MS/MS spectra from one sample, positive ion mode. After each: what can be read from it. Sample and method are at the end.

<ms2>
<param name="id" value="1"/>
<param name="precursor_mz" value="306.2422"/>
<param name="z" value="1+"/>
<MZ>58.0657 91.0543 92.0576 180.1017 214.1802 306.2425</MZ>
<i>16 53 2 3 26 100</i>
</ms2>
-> Peaks explained: 214.1802 C12H24NO2+, 180.1017 C10H14NO2+, 91.0543 C7H7+, 58.0657 C3H8N+. Ion formula C19H32NO2+; adduct and structure open. Estimated probability 1.00. Elutes at 3.8 min.

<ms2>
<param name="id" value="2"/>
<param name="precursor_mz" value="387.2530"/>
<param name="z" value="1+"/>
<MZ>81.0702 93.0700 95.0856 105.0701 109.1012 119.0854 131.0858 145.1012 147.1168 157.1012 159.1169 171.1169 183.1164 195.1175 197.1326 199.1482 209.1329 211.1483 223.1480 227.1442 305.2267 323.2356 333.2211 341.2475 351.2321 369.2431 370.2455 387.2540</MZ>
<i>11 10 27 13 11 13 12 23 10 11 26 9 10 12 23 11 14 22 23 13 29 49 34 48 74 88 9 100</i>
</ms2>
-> Peaks explained: 369.2431 C24H33O3+, 351.2321 C24H31O2+, 341.2475 C23H33O2+, 333.2211 C24H29O+, 305.2267 C23H29+, 95.0856 C7H11+. Ion formula C24H35O4+; adduct and structure open. Estimated probability 1.00. Elutes at 3.8 min.
Chance of each structure: 3a-7,12-diketo-cholanic-acid, CC(CCC(=O)O)C1CCC2C3C(=O)CC4CC(O)CCC4(C)C3CC(=O)C12C as [M+H-H2O]+, p=0.10; 3,12-Dioxo-5beta-chol-7-en-24-oic Acid, CC(CCC(=O)O)C1CCC2C3=CCC4CC(=O)CCC4(C)C3CC(=O)C21C as [M+H]+, p=0.09; other, p=0.81

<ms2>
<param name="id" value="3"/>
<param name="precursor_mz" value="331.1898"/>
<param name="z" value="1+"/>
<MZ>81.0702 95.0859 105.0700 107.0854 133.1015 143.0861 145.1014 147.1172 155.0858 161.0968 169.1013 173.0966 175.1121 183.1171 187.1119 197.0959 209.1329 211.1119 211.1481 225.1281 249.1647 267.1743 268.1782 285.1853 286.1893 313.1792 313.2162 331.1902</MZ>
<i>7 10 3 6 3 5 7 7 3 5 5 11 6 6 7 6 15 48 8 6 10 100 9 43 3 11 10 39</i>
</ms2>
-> Ion formula C20H27O4+; adduct and structure open. Estimated probability 1.00. Elutes at 3.8 min.

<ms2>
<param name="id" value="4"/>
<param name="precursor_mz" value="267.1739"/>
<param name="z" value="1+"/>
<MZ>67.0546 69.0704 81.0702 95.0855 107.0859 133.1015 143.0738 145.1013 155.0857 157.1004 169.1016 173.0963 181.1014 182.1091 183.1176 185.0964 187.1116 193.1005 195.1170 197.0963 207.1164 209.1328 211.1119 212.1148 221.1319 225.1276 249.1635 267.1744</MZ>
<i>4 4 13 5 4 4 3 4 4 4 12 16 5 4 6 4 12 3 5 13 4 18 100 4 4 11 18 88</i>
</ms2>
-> Peaks explained: 249.1635 C19H21+, 211.1119 C15H15O+, 209.1328 C16H17+, 173.0963 C12H13O+. Ion formula C19H23O+; adduct and structure open. Estimated probability 0.99. Elutes at 3.8 min.

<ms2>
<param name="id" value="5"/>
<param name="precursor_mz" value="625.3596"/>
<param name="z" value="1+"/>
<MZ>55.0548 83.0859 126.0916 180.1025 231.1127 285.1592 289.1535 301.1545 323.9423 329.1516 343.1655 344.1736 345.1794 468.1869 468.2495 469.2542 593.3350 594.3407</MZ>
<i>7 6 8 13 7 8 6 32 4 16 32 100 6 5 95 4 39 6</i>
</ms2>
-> Likely formula C34H48N4O7 ([M+H]+, ion C34H49N4O7+). Estimated probability 0.98. Elutes at 3.8 min.

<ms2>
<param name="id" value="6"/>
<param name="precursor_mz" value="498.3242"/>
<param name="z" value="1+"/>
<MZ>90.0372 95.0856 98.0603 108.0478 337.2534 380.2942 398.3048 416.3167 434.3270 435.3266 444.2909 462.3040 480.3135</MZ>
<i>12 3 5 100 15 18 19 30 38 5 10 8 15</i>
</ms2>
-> Peaks explained: 434.3270 C26H44NO4+, 416.3167 C26H42NO3+, 108.0478 C3H10NOS+. Likely formula C27H47NO5S ([M+H]+, ion C27H48NO5S+). Estimated probability 0.95. Elutes at 3.9 min.
Chance of each structure for C27H47NO5S [M+H]+: CC(CCC(=O)NCCS(C)=O)C1CCC2C3C(O)CC4CC(O)CCC4(C)C3CC(O)C12C, p=0.19; CC(CCC(=O)NCCS(C)=O)C1CCC2C3C(O)C(O)C4CC(O)CCC4(C)C3CCC12C (in silico), p=0.11; other, p=0.70

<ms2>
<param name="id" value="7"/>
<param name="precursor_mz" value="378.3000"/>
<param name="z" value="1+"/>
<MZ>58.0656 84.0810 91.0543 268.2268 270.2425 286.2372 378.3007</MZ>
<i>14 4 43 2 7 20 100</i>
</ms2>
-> Assigned ions: 286.2372 C16H32NO3+, 270.2425 C16H32NO2+, 91.0543 C7H7+, 58.0656 C3H8N+. Ion formula C23H40NO3+; adduct and structure open. Estimated probability 1.00. Elutes at 3.9 min.

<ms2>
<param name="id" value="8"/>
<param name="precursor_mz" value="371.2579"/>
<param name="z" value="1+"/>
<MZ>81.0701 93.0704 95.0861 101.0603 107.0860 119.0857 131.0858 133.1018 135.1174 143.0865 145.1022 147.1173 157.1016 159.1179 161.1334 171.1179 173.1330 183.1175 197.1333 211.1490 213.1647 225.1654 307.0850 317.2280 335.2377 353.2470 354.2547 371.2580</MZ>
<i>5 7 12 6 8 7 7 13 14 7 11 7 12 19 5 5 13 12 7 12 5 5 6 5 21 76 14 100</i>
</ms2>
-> Ion formula C24H35O3+; adduct and structure open. Estimated probability 1.00. Elutes at 3.9 min.

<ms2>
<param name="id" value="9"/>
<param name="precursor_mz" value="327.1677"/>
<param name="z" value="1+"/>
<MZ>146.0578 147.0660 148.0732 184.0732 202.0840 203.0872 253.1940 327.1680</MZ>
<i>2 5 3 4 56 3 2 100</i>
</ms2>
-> Unknown. Elutes at 3.9 min.

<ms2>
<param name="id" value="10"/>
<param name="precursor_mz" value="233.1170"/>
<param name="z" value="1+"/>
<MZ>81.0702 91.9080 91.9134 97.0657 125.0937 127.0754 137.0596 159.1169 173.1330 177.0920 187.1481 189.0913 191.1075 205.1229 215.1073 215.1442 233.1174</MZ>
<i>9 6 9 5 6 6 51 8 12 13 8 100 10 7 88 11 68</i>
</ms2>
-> Peaks explained: 215.1073 C14H15O2+, 189.0913 C12H13O2+. Ion formula C14H17O3+; adduct and structure open. Estimated probability 1.00. Elutes at 3.9 min.

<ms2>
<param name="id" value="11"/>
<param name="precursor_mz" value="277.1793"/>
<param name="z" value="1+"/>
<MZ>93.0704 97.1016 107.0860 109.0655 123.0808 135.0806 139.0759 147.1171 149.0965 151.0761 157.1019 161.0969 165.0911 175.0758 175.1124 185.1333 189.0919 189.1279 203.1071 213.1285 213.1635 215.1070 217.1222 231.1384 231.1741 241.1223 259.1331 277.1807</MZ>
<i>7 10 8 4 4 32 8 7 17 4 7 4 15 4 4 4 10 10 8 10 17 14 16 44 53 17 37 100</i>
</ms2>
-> Fragments: 231.1741 C16H23O+, 231.1384 C15H19O2+, 213.1635 C16H21+, 135.0806 C9H11O+. Ion formula C17H25O3+; adduct and structure open. Estimated probability 0.99. Elutes at 3.9 min.
Chance of each structure for C17H24O3 [M+H]+: 13-Keto-8(14)-Podocarpen-18-oic acid, CC1(C(=O)O)CCCC2(C)C3CCC(=O)C=C3CCC12, p=0.28; C=C1CCCC2(C)CC3OC(=O)C4(CC4C)C3CC12O, p=0.05; other, p=0.67

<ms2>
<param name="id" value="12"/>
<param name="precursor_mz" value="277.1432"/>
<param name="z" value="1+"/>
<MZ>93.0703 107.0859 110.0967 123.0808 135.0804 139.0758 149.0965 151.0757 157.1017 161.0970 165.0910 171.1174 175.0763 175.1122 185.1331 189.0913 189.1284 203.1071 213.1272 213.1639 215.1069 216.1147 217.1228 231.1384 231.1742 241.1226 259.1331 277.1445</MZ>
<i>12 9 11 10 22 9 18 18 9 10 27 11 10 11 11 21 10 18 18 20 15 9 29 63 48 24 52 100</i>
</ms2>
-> Peaks explained: 259.1331 C16H19O3+, 231.1384 C15H19O2+. Ion formula C16H21O4+; adduct and structure open. Estimated probability 0.99. Elutes at 3.9 min.
Chance of each structure: CC1=C(C)C(=O)C(CCC2(C)CCC(=O)O2)=C(C)C1=O as [M+H]+, p=0.17; Tocopheronic acid, CC1=C(C)C(=O)C(CCC(C)(O)CCC(=O)O)=C(C)C1=O as [M+H-H2O]+, p=0.11; CC(=CCC1=C(C)C(=O)C(C)=C(C)C1=O)CCC(=O)O as [M+H]+, p=0.09; other, p=0.63

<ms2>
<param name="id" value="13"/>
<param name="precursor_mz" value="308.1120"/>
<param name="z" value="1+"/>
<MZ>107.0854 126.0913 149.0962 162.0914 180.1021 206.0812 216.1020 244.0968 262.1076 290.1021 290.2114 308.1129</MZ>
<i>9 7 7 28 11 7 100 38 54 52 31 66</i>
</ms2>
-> Assigned ions: 290.1021 C15H16NO5+, 262.1076 C14H16NO4+, 244.0968 C14H14NO3+, 216.1020 C13H14NO2+, 180.1021 C10H14NO2+, 162.0914 C10H12NO+. Likely formula C15H17NO6 ([M+H]+, ion C15H18NO6+). Estimated probability 0.85. Elutes at 3.9 min.

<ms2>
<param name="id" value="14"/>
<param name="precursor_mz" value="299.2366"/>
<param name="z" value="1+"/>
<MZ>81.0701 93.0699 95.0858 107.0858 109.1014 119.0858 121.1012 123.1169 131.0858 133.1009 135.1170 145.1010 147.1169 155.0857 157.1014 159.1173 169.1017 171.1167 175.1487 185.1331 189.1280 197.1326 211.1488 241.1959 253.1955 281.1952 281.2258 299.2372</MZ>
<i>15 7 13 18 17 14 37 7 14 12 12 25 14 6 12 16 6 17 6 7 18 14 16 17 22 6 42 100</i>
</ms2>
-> Fragment formulas: 281.2258 C21H29+, 253.1955 C19H25+, 145.1010 C11H13+, 121.1012 C9H13+. Ion formula C21H31O+; adduct and structure open. Class: Steroids and steroid derivatives. Estimated probability 1.00. Elutes at 3.9 min.

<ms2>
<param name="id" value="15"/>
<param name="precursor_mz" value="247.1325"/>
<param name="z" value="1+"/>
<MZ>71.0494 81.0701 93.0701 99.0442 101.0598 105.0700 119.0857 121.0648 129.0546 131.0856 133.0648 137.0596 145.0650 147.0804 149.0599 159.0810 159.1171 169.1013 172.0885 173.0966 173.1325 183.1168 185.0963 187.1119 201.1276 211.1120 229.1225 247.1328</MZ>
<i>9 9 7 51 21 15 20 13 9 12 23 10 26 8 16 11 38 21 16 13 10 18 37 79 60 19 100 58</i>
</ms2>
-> Main product ions: 229.1225 C15H17O2+, 201.1276 C14H17O+, 187.1119 C13H15O+. Ion formula C15H19O3+; adduct and structure open. Estimated probability 1.00. Elutes at 4.0 min.

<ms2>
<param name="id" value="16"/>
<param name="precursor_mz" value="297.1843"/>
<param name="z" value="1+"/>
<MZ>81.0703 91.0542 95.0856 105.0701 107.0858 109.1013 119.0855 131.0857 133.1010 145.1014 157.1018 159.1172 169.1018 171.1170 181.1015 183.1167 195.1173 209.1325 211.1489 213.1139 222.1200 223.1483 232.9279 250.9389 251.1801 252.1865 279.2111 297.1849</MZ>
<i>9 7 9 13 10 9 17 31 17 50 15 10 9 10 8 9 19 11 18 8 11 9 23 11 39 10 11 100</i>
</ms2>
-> Main product ions: 251.1801 C19H23+, 195.1173 C15H15+, 145.1014 C11H13+, 131.0857 C10H11+. Ion formula C20H25O2+; adduct and structure open. Estimated probability 1.00. Elutes at 4.0 min.

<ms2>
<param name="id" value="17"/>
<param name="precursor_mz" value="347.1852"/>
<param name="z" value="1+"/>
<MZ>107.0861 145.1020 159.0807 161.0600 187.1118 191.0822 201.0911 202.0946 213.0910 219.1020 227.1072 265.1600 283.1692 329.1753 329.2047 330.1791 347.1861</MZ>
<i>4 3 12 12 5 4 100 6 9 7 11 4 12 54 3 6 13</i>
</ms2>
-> Fragment formulas: 329.1753 C20H25O4+, 201.0911 C13H13O2+, 161.0600 C10H9O2+, 159.0807 C11H11O+. Ion formula C20H27O5+; adduct and structure open. Class: Prenol lipids. Estimated probability 1.00. Elutes at 4.0 min.

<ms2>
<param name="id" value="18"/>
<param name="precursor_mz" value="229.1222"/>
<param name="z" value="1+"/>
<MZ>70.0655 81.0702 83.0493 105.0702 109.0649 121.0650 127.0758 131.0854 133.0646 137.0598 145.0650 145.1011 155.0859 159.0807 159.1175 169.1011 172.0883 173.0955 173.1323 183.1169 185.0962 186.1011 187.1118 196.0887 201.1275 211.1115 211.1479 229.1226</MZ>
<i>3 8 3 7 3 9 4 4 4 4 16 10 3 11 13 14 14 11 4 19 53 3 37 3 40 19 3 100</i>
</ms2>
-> Fragments: 201.1275 C14H17O+, 185.0962 C13H13O+. Ion formula C15H17O2+; adduct and structure open. Estimated probability 1.00. Elutes at 4.0 min.

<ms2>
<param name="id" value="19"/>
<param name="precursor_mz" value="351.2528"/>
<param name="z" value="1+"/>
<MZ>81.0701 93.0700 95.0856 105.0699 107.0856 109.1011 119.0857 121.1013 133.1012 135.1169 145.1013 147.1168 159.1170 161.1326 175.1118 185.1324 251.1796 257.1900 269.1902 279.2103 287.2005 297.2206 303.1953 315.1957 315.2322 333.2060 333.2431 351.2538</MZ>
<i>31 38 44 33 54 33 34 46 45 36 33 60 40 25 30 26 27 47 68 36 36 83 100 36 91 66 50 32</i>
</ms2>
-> Fragments: 315.2322 C21H31O2+, 303.1953 C19H27O3+. Tentative composition C21H35O4+. Estimated probability 0.57. Elutes at 4.0 min.
Chance of each structure for C21H34O4 [M+H]+: 3alpha,20alpha,21-Trihydroxy-5beta-pregnane-11-one, CC12CC(=O)C3C(CCC4CC(O)CCC43C)C1CCC2C(O)CO, p=0.13; Pregnanetriolone, CC(O)C1(O)CCC2C3CCC4CC(O)CCC4(C)C3C(=O)CC21C, p=0.06; other, p=0.81

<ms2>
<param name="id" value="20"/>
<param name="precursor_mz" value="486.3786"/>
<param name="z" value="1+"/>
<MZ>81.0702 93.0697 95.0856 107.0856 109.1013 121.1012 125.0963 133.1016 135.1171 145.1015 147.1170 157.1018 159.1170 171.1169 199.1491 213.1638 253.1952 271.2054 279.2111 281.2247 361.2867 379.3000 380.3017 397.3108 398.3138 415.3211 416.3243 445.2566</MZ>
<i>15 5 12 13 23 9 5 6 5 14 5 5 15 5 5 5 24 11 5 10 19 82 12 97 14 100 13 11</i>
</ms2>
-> Fragment formulas: 415.3211 C27H43O3+, 397.3108 C27H41O2+, 253.1952 C19H25+, 109.1013 C8H13+. Likely formula C27H48O6 ([M+NH4]+, ion C27H52NO6+). Estimated probability 0.99. Elutes at 4.0 min.

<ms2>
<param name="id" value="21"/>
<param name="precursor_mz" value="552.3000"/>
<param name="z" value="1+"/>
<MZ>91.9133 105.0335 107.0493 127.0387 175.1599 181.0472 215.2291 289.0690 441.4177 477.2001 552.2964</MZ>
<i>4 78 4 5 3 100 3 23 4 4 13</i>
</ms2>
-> No confident match or formula. Elutes at 4.0 min.

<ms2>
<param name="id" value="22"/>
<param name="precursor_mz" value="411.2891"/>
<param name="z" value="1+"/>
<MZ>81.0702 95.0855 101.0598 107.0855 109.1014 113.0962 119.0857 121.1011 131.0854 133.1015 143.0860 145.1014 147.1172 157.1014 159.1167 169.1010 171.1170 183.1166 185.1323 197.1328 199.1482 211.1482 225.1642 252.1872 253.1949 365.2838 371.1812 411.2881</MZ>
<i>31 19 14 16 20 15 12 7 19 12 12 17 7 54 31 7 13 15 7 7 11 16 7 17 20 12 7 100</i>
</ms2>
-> Main product ions: 253.1949 C19H25+, 159.1167 C12H15+, 157.1014 C12H13+, 131.0854 C10H11+, 109.1014 C8H13+, 81.0702 C6H9+. Likely formula C27H42O5 ([M+H-2H2O]+, ion C27H39O3+). Class: Steroids and steroid derivatives. Estimated probability 0.80. Elutes at 4.0 min.

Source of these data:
Organism or sample type: Rattus norvegicus
Instrument: Q Exactive
Preparation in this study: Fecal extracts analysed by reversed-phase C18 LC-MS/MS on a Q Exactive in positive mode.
Treatment: control diet
Setting: normal light-dark cycle
Material: feces
Project: ONR Primary - Rat - fecal
Repository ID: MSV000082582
